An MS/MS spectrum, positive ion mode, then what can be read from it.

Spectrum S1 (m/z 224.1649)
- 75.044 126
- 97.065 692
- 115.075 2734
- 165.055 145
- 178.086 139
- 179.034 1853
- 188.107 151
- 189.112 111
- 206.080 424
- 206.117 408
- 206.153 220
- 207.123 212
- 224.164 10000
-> Ion formula C13H22NO2+; adduct and structure open. RT = 2.1 min.
Peaks: 75.044 C3H7O2+; 97.065 C6H9O+; 115.075 C6H11O2+; 206.153 C13H20NO+; 224.164 C13H22NO2+ precursor

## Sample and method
Source given for the study: environmental samples
Instrument: Q Exactive
Preparation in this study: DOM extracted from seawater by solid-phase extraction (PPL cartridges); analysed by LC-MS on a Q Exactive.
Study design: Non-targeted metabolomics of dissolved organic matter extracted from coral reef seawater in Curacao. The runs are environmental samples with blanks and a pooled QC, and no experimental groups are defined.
Extract: solid-phase extraction (PPL)
Setting: coral reef
Material: coral reef seawater dissolved organic matter
Method: Q Exactive LC-MS
Title: DOM - Curacao Coral Reef
Tags: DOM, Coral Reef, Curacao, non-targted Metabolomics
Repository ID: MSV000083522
